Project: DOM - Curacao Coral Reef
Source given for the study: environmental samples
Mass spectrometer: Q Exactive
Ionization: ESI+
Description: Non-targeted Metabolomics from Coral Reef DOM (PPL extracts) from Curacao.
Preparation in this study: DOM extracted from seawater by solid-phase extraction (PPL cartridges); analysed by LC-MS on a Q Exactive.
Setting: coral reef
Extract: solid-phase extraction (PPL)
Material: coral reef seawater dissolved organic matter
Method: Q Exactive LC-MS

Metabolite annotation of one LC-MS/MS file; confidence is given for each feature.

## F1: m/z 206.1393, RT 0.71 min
75.0444 [4%] "C3H7O2+",
83.0494 [8%] "C5H7O+",
84.0445 [10%] "C4H6NO+",
85.0288 [4%] "C4H5O2+",
86.0602 [6%] "C4H8NO+",
88.0758 [11%] "C4H10NO+",
97.0648 [5%] "C6H9O+",
99.0442 [30%] "C5H7O2+",
100.0758 [7%] "C5H10NO+",
110.0602 [5%] "C6H8NO+ loss of C3H12O3",
111.0441 [12%] "C6H7O2+ loss of C3H13NO2",
112.0757 [5%] "C6H10NO+ loss of C3H10O3",
113.0597 [9%] "C6H9O2+ loss of C3H11NO2",
114.0551 [5%],
116.0529 [6%],
118.0863 [9%] "C5H12NO2+ loss of C4H8O2",
126.0551 [12%] "C6H8NO2+ loss of C3H12O2",
128.0706 [24%] "C6H10NO2+ loss of C3H10O2",
132.1020 [9%] "C6H14NO2+ loss of C3H6O2",
146.0813 [8%] "C6H12NO3+ loss of C3H8O",
156.1017 [5%] "C8H14NO2+ loss of CH6O2",
164.9387 [4%],
170.0814 [21%],
174.1120 [6%] "C8H16NO3+ loss of CH4O",
182.9492 [5%],
188.0918 [17%],
188.1280 [12%] "C9H18NO3+ loss of H2O",
206.1388 [100%] "precursor"
The ion is C9H20NO4+. Estimated probability 1.00.

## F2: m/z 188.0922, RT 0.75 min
82.0653 [12%] "C5H8N+",
83.0494 [25%] "C5H7O+",
84.0446 [36%] "C4H6NO+",
85.0286 [10%] "C4H5O2+",
86.0603 [11%] "C4H8NO+",
98.0601 [10%] "C5H8NO+ loss of C3H6O3",
100.0758 [5%] "C5H10NO+ loss of C3H4O3",
110.0602 [20%] "C6H8NO+ loss of C2H6O3",
111.0442 [62%] "C6H7O2+ loss of C2H7NO2",
114.0551 [5%] "C5H8NO2+ loss of C3H6O2",
124.0757 [4%] "C7H10NO+ loss of CH2O2 + H2O",
126.0552 [29%] "C6H8NO2+ loss of C2H6O2",
128.0707 [100%] "C6H10NO2+ loss of C2H4O2",
129.0546 [5%] "C6H9O3+ loss of C2H5NO",
142.0862 [4%] "C7H12NO2+ loss of CH2O2",
146.0810 [8%] "C6H12NO3+ loss of C2H2O",
152.0708 [11%] "C8H10NO2+ loss of 2 H2O",
170.0813 [49%] "C8H12NO3+ loss of H2O",
188.0920 [16%] "precursor"
The ion is C8H14NO4+. Class: Organooxygen compounds. Estimated probability 1.00. Possibly an in-source product of F1.

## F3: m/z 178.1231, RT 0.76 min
85.0285 [2%],
86.0601 [2%] "C4H8NO+ loss of C7H8",
87.0443 [2%],
88.0217 [4%],
90.0175 [2%],
91.0544 [12%] "C7H7+ loss of C4H9NO",
97.1012 [2%] "C7H13+ loss of C4H3NO",
98.0602 [2%] "C5H8NO+ loss of C6H8",
100.0756 [2%] "C5H10NO+ loss of C6H6",
104.0706 [2%],
105.0337 [5%] "C7H5O+ loss of C4H11N",
118.0864 [4%],
118.8806 [16%],
119.0493 [42%] "C8H7O+ loss of C3H9N",
135.0306 [3%],
146.0814 [2%],
149.0239 [3%],
150.0268 [13%],
154.9326 [2%],
160.0970 [5%],
172.9411 [7%],
172.9545 [2%],
178.1227 [100%] "precursor"
The ion is C11H16NO+. Estimated probability 0.93.

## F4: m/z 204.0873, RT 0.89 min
83.0495 [6%] "C5H7O+",
84.0447 [32%] "C4H6NO+",
96.0445 [14%] "C5H6NO+",
97.0287 [8%] "C5H5O2+",
98.0602 [19%] "C5H8NO+",
99.0444 [7%] "C5H7O2+",
104.0344 [5%] "C3H6NO3+",
109.0285 [6%] "C6H5O2+ loss of C2H9NO3",
126.0551 [70%] "C6H8NO2+ loss of C2H6O3",
127.0390 [7%] "C6H7O3+ loss of C2H7NO2",
138.0551 [100%] "C7H8NO2+ loss of CH6O3",
144.0657 [51%] "C6H10NO3+ loss of C2H4O2",
154.0502 [4%] "C7H8NO3+ loss of CH6O2",
162.0765 [6%] "C6H12NO4+ loss of C2H2O",
168.0657 [14%] "C8H10NO3+ loss of 2 H2O",
186.0763 [17%] "C8H12NO4+ loss of H2O",
186.1125 [6%],
204.0863 [12%] "precursor"
The ion is C8H14NO5+. May be an in-source fragment. Estimated probability 1.00.

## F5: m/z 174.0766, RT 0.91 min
84.0447 [13%] "C4H6NO+ loss of C3H6O3",
86.0603 [17%] "C4H8NO+ loss of C3H4O3",
88.0759 [11%] "C4H10NO+ loss of C3H2O3",
96.0446 [24%] "C5H6NO+ loss of C2H6O3",
97.0287 [5%] "C5H5O2+ loss of C2H7NO2",
98.0602 [6%] "C5H8NO+ loss of C2H4O3",
100.0395 [12%] "C4H6NO2+ loss of C3H6O2",
114.0552 [25%] "C5H8NO2+ loss of C2H4O2",
126.0552 [16%] "C6H8NO2+ loss of CH4O2",
128.0708 [100%] "C6H10NO2+ loss of CH2O2",
132.0657 [60%] "C5H10NO3+ loss of C2H2O",
142.0500 [16%] "C6H8NO3+ loss of CH4O",
156.0657 [29%] "C7H10NO3+ loss of H2O",
156.1388 [6%],
174.0765 [18%] "precursor"
C7H12NO4+; most likely C7H11NO4 as [M+H]+. No structure assigned. Estimated probability 0.98.

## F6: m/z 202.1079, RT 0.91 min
82.0654 [6%] "C5H8N+",
83.0495 [12%] "C5H7O+",
84.0446 [18%] "C4H6NO+",
86.0603 [10%] "C4H8NO+",
96.0809 [8%] "C6H10N+",
97.0650 [9%] "C6H9O+",
98.0602 [94%] "C5H8NO+",
99.0442 [27%] "C5H7O2+",
100.0759 [11%] "C5H10NO+",
110.0602 [14%] "C6H8NO+ loss of C3H8O3",
111.0442 [14%] "C6H7O2+ loss of C3H9NO2",
112.0759 [10%] "C6H10NO+ loss of C3H6O3",
114.0916 [7%] "C6H12NO+ loss of C3H4O3",
124.0758 [19%] "C7H10NO+ loss of C2H6O3",
125.0598 [31%] "C7H9O2+ loss of C2H7NO2",
126.0550 [12%] "C6H8NO2+ loss of C3H8O2",
128.0706 [26%] "C6H10NO2+ loss of C3H6O2",
138.0913 [6%] "C8H12NO+ loss of CH2O2 + H2O",
140.0707 [95%] "C7H10NO2+ loss of C2H6O2",
142.0864 [51%] "C7H12NO2+ loss of C2H4O2",
143.0703 [6%] "C7H11O3+ loss of C2H5NO",
152.0705 [7%] "C8H10NO2+ loss of CH6O2",
156.1020 [6%] "C8H14NO2+ loss of CH2O2",
158.0816 [19%] "C7H12NO3+ loss of C2H4O",
166.0864 [21%] "C9H12NO2+ loss of 2 H2O",
170.0813 [12%] "C8H12NO3+ loss of CH4O",
184.0968 [26%] "C9H14NO3+ loss of H2O",
202.1073 [100%] "precursor"
The ion is C9H16NO4+. Estimated probability 1.00.

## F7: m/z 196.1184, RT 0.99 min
75.0444 [83%] "C3H7O2+",
83.0494 [6%] "C5H7O+",
85.0287 [25%] "C4H5O2+",
87.0443 [100%] "C4H7O2+",
97.0284 [8%] "C5H5O2+ loss of C2H13NO3",
99.0442 [26%] "C5H7O2+ loss of C2H11NO3",
101.0599 [70%] "C5H9O2+ loss of C2H9NO3",
108.0808 [6%],
111.0441 [6%] "C6H7O2+ loss of CH11NO3",
113.9638 [9%],
129.0548 [43%] "C6H9O3+ loss of CH9NO2",
131.9741 [4%],
134.0966 [6%],
136.0755 [8%],
138.0915 [14%],
146.0814 [4%],
147.0652 [22%] "C6H11O4+ loss of CH7NO",
150.0914 [12%],
150.1281 [5%],
160.0760 [14%],
161.0813 [10%] "C7H13O4+ loss of H2O + NH3",
164.0423 [6%],
164.0568 [21%],
172.9426 [6%],
178.0500 [6%],
178.0862 [27%],
178.1222 [6%],
190.9530 [6%]
C7H18NO5+; most likely C7H14O5 as [M+NH4]+. No structure assigned. Class: Organooxygen compounds. Estimated probability 0.93.
Possible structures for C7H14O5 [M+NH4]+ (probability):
2-(dimethoxymethyl)oxolane-3,4-diol, COC(OC)C1OCC(O)C1O, p=4%
5-(hydroxymethyl)-2,4-dimethoxyoxolan-3-ol, COC1OC(CO)C(OC)C1O, p=3%
2-(hydroxymethyl)-4,5-dimethoxyoxolan-3-ol, COC1OC(CO)C(O)C1OC, p=3%
something else, p=90%

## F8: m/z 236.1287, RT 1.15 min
88.0220 [2%],
88.0759 [1%] "C4H10NO+",
95.0497 [1%] "C6H7O+",
97.0284 [1%] "C5H5O2+",
104.0165 [1%],
110.0605 [1%] "C6H8NO+",
111.0439 [1%] "C6H7O2+",
120.0808 [1%] "C8H10N+",
126.0549 [1%] "C6H8NO2+",
128.0707 [1%] "C6H10NO2+",
132.0656 [1%] "C5H10NO3+",
133.0795 [1%],
138.0551 [1%] "C7H8NO2+ loss of C6H10O",
159.0652 [2%],
162.0917 [1%] "C10H12NO+ loss of C3H6O2",
168.0654 [1%] "C8H10NO3+ loss of C5H8",
174.1283 [1%] "C12H16N+ loss of CH2O3",
176.1067 [3%] "C11H14NO+ loss of C2H4O2",
186.0765 [1%],
190.0866 [1%] "C11H12NO2+ loss of C2H6O",
190.1229 [2%] "C12H16NO+ loss of CH2O2",
192.1025 [1%] "C11H14NO2+ loss of C2H4O",
200.1067 [1%] "C13H14NO+ loss of 2 H2O",
204.0866 [1%],
218.0818 [2%],
218.1178 [5%] "C13H16NO2+ loss of H2O",
218.1531 [1%],
236.1284 [100%] "precursor"
The ion is C13H18NO3+. Estimated probability 0.97.

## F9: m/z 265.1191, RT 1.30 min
128.0712 [2%] "C6H10NO2+",
144.0657 [2%] "C6H10NO3+",
145.0691 [3%],
170.0810 [4%] "C8H12NO3+ loss of C5H5NO",
188.0930 [4%],
203.1187 [2%] "C12H15N2O+ loss of CH2O3",
204.1021 [2%] "C12H14NO2+ loss of CH3NO2",
219.1145 [3%],
230.0824 [2%],
247.1083 [42%] "C13H15N2O3+ loss of H2O",
265.1196 [100%] "precursor"
The ion is C13H17N2O4+. Estimated probability 0.99.

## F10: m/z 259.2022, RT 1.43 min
84.0811 [4%] "C5H10N+",
112.0759 [96%] "C6H10NO+",
130.0865 [6%] "C6H12NO2+",
172.1334 [5%] "C9H18NO2+ loss of C4H9NO",
189.1601 [4%] "C9H21N2O2+ loss of C4H6O",
200.1283 [5%] "C10H18NO3+ loss of C3H9N",
259.2020 [100%] "precursor"
The ion is C13H27N2O3+. Estimated probability 0.98.

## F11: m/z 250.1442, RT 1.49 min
85.0286 [31%] "C4H5O2+",
87.0550 [1%],
111.0437 [2%] "C6H7O2+",
126.0549 [2%] "C6H8NO2+",
138.0549 [3%] "C7H8NO2+",
141.0539 [1%] "C7H9O3+",
144.1018 [1%] "C7H14NO2+",
162.0909 [1%] "C10H12NO+ loss of C4H8O2",
190.1219 [1%] "C12H16NO+ loss of C2H4O2",
191.0378 [3%],
204.1021 [3%] "C12H14NO2+ loss of C2H6O",
232.0975 [6%],
232.1341 [5%] "C14H18NO2+ loss of H2O",
250.1432 [100%] "precursor"
The ion is C14H20NO3+. Estimated probability 1.00.

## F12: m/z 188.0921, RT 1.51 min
83.0494 [5%] "C5H7O+",
84.0447 [9%] "C4H6NO+",
86.0602 [15%] "C4H8NO+",
96.0446 [14%] "C5H6NO+ loss of C3H8O3",
98.0602 [4%] "C5H8NO+ loss of C3H6O3",
106.0864 [7%] "C4H12NO2+ loss of C4H2O2",
110.0603 [5%] "C6H8NO+ loss of C2H6O3",
111.0443 [14%] "C6H7O2+ loss of C2H7NO2",
114.0552 [37%] "C5H8NO2+ loss of C3H6O2",
126.0552 [9%] "C6H8NO2+ loss of C2H6O2",
128.0708 [100%] "C6H10NO2+ loss of C2H4O2",
146.0814 [66%] "C6H12NO3+ loss of C2H2O",
156.0657 [30%] "C7H10NO3+ loss of CH4O",
170.0814 [11%] "C8H12NO3+ loss of H2O",
188.0920 [10%] "precursor"
The ion is C8H14NO4+. Class: Organooxygen compounds. Estimated probability 1.00.
